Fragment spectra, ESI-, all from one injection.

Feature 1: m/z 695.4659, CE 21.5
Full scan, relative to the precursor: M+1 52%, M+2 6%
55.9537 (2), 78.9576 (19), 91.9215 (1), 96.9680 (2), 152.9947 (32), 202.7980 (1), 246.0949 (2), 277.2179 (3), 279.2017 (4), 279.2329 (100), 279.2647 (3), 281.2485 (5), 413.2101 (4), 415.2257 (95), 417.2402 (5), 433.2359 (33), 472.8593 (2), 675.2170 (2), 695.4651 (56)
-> [M-H]- of PA 18:2_18:2, C39H69O8P (rule-based lipid annotation). Elutes at 13.6 min.
Fragment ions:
  279.2329 = C18H31O2-
  281.2485 = C18H33O2-
  415.2257 = C21H36O6P-
  417.2402 = C21H38O6P-
  433.2359 = C21H38O7P-
  695.4651 = C39H68O8P- (precursor)

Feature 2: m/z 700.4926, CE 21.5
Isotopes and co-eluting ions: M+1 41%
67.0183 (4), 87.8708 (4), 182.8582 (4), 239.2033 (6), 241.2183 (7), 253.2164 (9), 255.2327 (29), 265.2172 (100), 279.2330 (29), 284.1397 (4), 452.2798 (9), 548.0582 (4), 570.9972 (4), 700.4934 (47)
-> Ion C38H71NO8P-, likely [M-H]- of C38H72NO8P; structure open. Class: Glycerophospholipids. Elutes at 13.7 min.
Fragment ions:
  253.2164 = C16H29O2-
  255.2327 = C16H31O2-
  265.2172 = C17H29O2-
  279.2330 = C18H31O2-
  700.4934 = C38H71NO8P- (precursor)

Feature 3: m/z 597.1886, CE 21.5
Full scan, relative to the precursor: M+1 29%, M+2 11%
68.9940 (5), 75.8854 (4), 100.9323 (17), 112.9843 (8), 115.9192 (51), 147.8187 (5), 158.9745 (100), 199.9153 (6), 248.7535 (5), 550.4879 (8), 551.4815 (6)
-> Not annotated. Elutes at 13.5 min.

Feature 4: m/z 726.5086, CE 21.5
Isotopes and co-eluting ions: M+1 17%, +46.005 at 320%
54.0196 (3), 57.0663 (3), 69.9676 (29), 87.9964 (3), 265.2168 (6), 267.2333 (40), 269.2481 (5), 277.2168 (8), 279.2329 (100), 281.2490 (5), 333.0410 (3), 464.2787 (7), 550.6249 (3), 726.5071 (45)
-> Ion C40H73NO8P-, likely [M-H]- of C40H74NO8P; structure open. Class: Glycerophospholipids. Elutes at 13.7 min.
Fragment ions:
  265.2168 = C17H29O2-
  267.2333 = C17H31O2-
  269.2481 = C17H33O2-
  277.2168 = C18H29O2-
  279.2329 = C18H31O2-
  281.2490 = C18H33O2-
  464.2787 = C22H43NO7P-
  726.5071 = C40H73NO8P- (precursor)

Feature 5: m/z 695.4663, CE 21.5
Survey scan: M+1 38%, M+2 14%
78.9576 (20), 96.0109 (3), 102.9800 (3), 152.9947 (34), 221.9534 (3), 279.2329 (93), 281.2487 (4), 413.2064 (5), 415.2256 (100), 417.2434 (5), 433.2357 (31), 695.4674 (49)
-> Lipid: PA 18:2_18:2 (C39H69O8P, [M-H]-). Elutes at 13.8 min.
Fragment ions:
  279.2329 = C18H31O2-
  281.2487 = C18H33O2-
  415.2256 = C21H36O6P-
  433.2357 = C21H38O7P-
  695.4674 = C39H68O8P- (precursor)

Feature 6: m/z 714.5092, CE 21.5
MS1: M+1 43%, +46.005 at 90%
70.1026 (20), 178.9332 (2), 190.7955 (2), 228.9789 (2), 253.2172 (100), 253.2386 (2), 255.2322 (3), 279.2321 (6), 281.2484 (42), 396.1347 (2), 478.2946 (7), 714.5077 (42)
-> Ion C39H73NO8P-, likely [M-H]- of C39H74NO8P; structure open. Class: Glycerophospholipids. Elutes at 14.0 min.
Fragment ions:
  253.2172 = C16H29O2-
  279.2321 = C18H31O2-
  281.2484 = C18H33O2-
  478.2946 = C23H45NO7P-
  714.5077 = C39H73NO8P- (precursor)

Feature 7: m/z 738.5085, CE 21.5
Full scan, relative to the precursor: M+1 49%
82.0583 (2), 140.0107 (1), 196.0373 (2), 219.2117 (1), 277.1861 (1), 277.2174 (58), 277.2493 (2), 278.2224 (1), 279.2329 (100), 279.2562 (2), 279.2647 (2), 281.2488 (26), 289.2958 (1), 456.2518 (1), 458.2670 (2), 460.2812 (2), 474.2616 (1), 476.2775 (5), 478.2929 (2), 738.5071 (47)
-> Level 3: PE 18:2_18:2 | C41H74NO8P | [M-H]-. Elutes at 13.5 min.
Fragment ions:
  277.2174 = C18H29O2-
  279.2329 = C18H31O2-
  281.2488 = C18H33O2-
  476.2775 = C23H43NO7P-
  738.5071 = C41H73NO8P- (precursor)

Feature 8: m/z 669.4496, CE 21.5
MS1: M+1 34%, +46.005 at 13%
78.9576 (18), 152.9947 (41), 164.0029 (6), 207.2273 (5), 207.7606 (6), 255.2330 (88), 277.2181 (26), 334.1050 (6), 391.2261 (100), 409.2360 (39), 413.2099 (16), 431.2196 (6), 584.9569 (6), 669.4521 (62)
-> Fragments are those of a phosphatidic acid. Mass fits PA 16:0_18:3, C37H67O8P, as [M-H]-. Elutes at 13.8 min.
Fragment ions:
  255.2330 = C16H31O2-
  277.2181 = C18H29O2-
  391.2261 = C19H36O6P-
  409.2360 = C19H38O7P-
  413.2099 = C21H34O6P-
  431.2196 = C21H36O7P-
  669.4521 = C37H66O8P- (precursor)

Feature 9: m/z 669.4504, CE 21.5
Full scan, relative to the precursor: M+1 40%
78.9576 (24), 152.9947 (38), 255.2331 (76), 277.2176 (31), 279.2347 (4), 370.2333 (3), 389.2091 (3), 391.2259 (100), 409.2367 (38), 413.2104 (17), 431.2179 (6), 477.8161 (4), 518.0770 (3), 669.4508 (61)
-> [M-H]- of PA 16:0_18:3, C37H67O8P (rule-based lipid annotation). Elutes at 13.4 min.
Fragment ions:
  255.2331 = C16H31O2-
  277.2176 = C18H29O2-
  391.2259 = C19H36O6P-
  409.2367 = C19H38O7P-
  413.2104 = C21H34O6P-
  669.4508 = C37H66O8P- (precursor)

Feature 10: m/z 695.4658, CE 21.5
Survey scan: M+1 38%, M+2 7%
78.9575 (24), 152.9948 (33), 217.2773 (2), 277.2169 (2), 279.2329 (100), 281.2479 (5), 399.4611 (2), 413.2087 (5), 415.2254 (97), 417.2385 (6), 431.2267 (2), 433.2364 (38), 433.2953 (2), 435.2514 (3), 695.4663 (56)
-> phosphatidic acid; PA 18:2_18:2; C39H69O8P; [M-H]-. Elutes at 13.5 min.
Fragment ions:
  279.2329 = C18H31O2-
  281.2479 = C18H33O2-
  413.2087 = C21H34O6P-
  415.2254 = C21H36O6P-
  433.2364 = C21H38O7P-
  695.4663 = C39H68O8P- (precursor)

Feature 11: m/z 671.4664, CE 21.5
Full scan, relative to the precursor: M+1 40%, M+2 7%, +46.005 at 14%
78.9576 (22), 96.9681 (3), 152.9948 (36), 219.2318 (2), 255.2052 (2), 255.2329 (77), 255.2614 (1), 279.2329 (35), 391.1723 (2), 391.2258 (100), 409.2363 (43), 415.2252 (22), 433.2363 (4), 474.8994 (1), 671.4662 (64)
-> Head-group and chain ions give phosphatidic acid: PA 16:0_18:2, C37H69O8P, [M-H]-. Chain lengths come from the fragments; sn-positions and double-bond positions are open. Elutes at 14.0 min.
Fragment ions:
  152.9948 = C3H6O5P-
  255.2329 = C16H31O2-
  279.2329 = C18H31O2-
  391.2258 = C19H36O6P-
  409.2363 = C19H38O7P-
  415.2252 = C21H36O6P-
  433.2363 = C21H38O7P-
  671.4662 = C37H68O8P- (precursor)

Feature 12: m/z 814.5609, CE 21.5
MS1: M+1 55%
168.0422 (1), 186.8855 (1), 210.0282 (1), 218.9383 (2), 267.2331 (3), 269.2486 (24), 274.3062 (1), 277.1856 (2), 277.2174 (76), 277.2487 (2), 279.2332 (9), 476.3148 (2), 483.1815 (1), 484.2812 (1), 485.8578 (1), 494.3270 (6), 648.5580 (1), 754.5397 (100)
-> [M+HCOO]- of PC 17:0_18:3, C43H80NO8P (rule-based lipid annotation). Double-bond positions are not determined. Elutes at 13.8 min.
Fragment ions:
  269.2486 = C17H33O2-
  277.2174 = C18H29O2-
  279.2332 = C18H31O2-
  754.5397 = C42H77NO8P-

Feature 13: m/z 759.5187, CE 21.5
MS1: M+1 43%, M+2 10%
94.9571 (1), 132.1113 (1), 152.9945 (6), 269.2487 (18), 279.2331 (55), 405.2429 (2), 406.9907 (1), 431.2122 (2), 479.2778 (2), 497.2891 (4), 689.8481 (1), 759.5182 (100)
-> [M-H]- of PG 17:0_18:2, C41H77O10P (rule-based lipid annotation). Elutes at 14.0 min.
Fragment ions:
  269.2487 = C17H33O2-
  279.2331 = C18H31O2-
  497.2891 = C23H46O9P-
  759.5182 = C41H76O10P- (precursor)

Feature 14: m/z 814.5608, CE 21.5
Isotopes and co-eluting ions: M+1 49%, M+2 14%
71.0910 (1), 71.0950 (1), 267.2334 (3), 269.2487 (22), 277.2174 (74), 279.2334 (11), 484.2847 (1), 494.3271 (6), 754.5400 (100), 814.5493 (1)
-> Level 3: PC 17:0_18:3 | C43H80NO8P | [M+HCOO]-. Elutes at 13.6 min.
Fragment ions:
  269.2487 = C17H33O2-
  277.2174 = C18H29O2-
  279.2334 = C18H31O2-
  754.5400 = C42H77NO8P-

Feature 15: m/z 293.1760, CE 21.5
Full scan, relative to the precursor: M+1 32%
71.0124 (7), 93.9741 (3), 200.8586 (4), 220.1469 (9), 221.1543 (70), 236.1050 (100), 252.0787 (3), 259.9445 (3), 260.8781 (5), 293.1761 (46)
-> Ion C17H25O4-, likely [M-H]- of C17H26O4; structure open. Elutes at 13.7 min.
Fragment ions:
  221.1543 = C14H21O2-
  236.1050 = C13H16O4-•
  293.1761 = C17H25O4- (precursor)
Structure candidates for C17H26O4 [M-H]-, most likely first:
  CC(C)(C)C1=CC(O)(CCC(=O)O)C=C(C(C)(C)C)C1=O (0.37)
  CCOC(=O)C1=CC(O)(C(C)(C)C)C(=O)C(C(C)(C)C)=C1 (0.04)
  (3,5-ditert-butyl-4-hydroxyphenyl) 3-hydroxypropanoate, CC(C)(C)c1cc(OC(=O)CCO)cc(C(C)(C)C)c1O (0.04)
  none of these (0.55)

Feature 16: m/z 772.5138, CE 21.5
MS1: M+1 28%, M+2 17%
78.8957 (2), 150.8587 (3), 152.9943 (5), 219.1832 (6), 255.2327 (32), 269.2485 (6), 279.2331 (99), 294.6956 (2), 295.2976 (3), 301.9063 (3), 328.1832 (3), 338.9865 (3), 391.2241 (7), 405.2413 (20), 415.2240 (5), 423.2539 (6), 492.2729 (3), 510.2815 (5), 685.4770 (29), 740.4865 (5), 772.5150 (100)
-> Ion C41H75NO10P-, likely [M-H]- of C41H76NO10P; structure open. Class: Glycerophospholipids. Elutes at 13.5 min.
Fragment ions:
  255.2327 = C16H31O2-
  269.2485 = C17H33O2-
  279.2331 = C18H31O2-
  405.2413 = C20H38O6P-
  423.2539 = C27H35O4-
  740.4865 = C40H71NO9P-
  772.5150 = C41H75NO10P- (precursor)

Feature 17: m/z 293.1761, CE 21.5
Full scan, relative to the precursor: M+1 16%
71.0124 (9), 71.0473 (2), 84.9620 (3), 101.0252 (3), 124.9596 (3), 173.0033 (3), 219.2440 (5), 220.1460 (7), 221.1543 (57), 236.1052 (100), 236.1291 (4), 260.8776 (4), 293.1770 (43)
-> Ion C17H25O4-, likely [M-H]- of C17H26O4; structure open. Elutes at 13.5 min.
Fragment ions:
  221.1543 = C14H21O2-
  236.1052 = C13H16O4-•
  293.1770 = C17H25O4- (precursor)
Structure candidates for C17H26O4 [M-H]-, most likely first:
  CC(C)(C)C1=CC(O)(CCC(=O)O)C=C(C(C)(C)C)C1=O (0.37)
  CCOC(=O)C1=CC(O)(C(C)(C)C)C(=O)C(C(C)(C)C)=C1 (0.04)
  (3,5-ditert-butyl-4-hydroxyphenyl) 3-hydroxypropanoate, CC(C)(C)c1cc(OC(=O)CCO)cc(C(C)(C)C)c1O (0.04)
  none of these (0.55)

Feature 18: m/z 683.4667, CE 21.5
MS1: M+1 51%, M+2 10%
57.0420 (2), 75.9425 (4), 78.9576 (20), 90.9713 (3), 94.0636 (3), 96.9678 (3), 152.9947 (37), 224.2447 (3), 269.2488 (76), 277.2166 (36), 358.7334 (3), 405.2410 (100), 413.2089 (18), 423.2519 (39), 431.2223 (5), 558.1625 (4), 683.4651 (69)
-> Head-group and chain ions give phosphatidic acid: PA 17:0_18:3, C38H69O8P, [M-H]-. Elutes at 13.8 min.
Fragment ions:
  269.2488 = C17H33O2-
  277.2166 = C18H29O2-
  405.2410 = C20H38O6P-
  413.2089 = C21H34O6P-
  423.2519 = C20H40O7P-
  683.4651 = C38H68O8P- (precursor)

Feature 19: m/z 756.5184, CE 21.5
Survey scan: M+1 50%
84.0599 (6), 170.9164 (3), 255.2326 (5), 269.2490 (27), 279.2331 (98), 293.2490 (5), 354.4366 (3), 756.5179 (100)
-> Ion C41H75NO9P-, likely [M-H]- of C41H76NO9P; structure open. Elutes at 13.8 min.
Fragment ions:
  255.2326 = C16H31O2-
  269.2490 = C17H33O2-
  279.2331 = C18H31O2-
  293.2490 = C19H33O2-
  756.5179 = C41H75NO9P- (precursor)

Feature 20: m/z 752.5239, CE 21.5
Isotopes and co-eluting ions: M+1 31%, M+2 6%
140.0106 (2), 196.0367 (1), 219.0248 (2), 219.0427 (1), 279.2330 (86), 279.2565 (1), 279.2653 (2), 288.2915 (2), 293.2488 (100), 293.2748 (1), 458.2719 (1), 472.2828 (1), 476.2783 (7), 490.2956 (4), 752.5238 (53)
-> phosphatidylethanolamine; PE 18:2_19:2; C42H76NO8P; [M-H]-. Elutes at 13.7 min.
Fragment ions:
  279.2330 = C18H31O2-
  293.2488 = C19H33O2-
  476.2783 = C23H43NO7P-
  752.5238 = C42H75NO8P- (precursor)

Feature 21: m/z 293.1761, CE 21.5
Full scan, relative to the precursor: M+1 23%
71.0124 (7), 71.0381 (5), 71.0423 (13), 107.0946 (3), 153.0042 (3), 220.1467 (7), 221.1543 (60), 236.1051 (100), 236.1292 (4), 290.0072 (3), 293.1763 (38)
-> Ion C17H25O4-, likely [M-H]- of C17H26O4; structure open. Elutes at 13.9 min.
Fragment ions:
  221.1543 = C14H21O2-
  236.1051 = C13H16O4-•
  293.1763 = C17H25O4- (precursor)
Structure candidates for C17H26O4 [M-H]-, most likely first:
  CC(C)(C)C1=CC(O)(CCC(=O)O)C=C(C(C)(C)C)C1=O (0.36)
  CCOC(=O)C1=CC(O)(C(C)(C)C)C(=O)C(C(C)(C)C)=C1 (0.04)
  (3,5-ditert-butyl-4-hydroxyphenyl) 3-hydroxypropanoate, CC(C)(C)c1cc(OC(=O)CCO)cc(C(C)(C)C)c1O (0.04)
  none of these (0.56)

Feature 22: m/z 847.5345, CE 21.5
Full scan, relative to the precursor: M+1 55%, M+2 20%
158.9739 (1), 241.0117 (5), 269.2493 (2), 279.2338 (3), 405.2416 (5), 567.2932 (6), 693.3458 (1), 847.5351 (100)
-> Lipid: PI 17:0_18:2 (C44H81O13P, [M-H]-). Elutes at 13.5 min.
Fragment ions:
  241.0117 = C6H10O8P-
  269.2493 = C17H33O2-
  279.2338 = C18H31O2-
  405.2416 = C20H38O6P-
  567.2932 = C26H48O11P-
  847.5351 = C44H80O13P- (precursor)

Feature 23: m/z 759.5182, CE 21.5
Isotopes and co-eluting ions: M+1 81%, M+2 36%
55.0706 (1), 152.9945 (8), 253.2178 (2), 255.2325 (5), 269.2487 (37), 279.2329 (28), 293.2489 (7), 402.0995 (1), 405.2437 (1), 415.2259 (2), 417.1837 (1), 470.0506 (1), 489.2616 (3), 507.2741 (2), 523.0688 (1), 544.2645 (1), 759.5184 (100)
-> [M-H]- of PG 17:0_18:2, C41H77O10P (rule-based lipid annotation). Elutes at 13.7 min.
Fragment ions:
  253.2178 = C16H29O2-
  255.2325 = C16H31O2-
  269.2487 = C17H33O2-
  279.2329 = C18H31O2-
  293.2489 = C19H33O2-
  415.2259 = C21H36O6P-
  489.2616 = C24H42O8P-
  507.2741 = C24H44O9P-
  759.5184 = C41H76O10P- (precursor)

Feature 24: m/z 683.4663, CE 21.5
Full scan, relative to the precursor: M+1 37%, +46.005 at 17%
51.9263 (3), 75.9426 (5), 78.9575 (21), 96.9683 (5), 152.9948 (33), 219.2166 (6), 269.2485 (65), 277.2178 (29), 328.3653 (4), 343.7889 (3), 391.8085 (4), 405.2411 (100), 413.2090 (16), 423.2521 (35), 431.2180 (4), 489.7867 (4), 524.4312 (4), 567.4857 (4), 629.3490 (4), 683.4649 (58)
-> Lipid: PA 17:0_18:3 (C38H69O8P, [M-H]-). Elutes at 13.4 min.
Fragment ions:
  269.2485 = C17H33O2-
  277.2178 = C18H29O2-
  405.2411 = C20H38O6P-
  413.2090 = C21H34O6P-
  423.2521 = C20H40O7P-
  683.4649 = C38H68O8P- (precursor)

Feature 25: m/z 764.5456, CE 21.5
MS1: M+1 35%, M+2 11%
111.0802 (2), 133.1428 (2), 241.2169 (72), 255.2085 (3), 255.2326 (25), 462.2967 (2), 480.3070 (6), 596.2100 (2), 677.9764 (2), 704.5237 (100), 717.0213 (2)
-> Level 3: PC 15:0_16:0 | C39H78NO8P | [M+HCOO]-. Elutes at 14.0 min.
Fragment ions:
  241.2169 = C15H29O2-
  255.2326 = C16H31O2-
  704.5237 = C38H75NO8P-

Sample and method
Organism or sample type: Solanum lycopersicum
Mass spectrometer: Thermo Q Exactive Plus Orbitrap
Preparation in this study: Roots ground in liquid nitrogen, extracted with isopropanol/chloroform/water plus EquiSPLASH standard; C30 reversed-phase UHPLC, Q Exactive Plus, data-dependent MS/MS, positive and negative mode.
This injection: strain: Moneymaker; extract: isopropanol/chloroform/methanol lipid extraction; treatment: hypoxia (48 h waterlogging); method: C30 reversed phase, negative mode; material: roots
Study: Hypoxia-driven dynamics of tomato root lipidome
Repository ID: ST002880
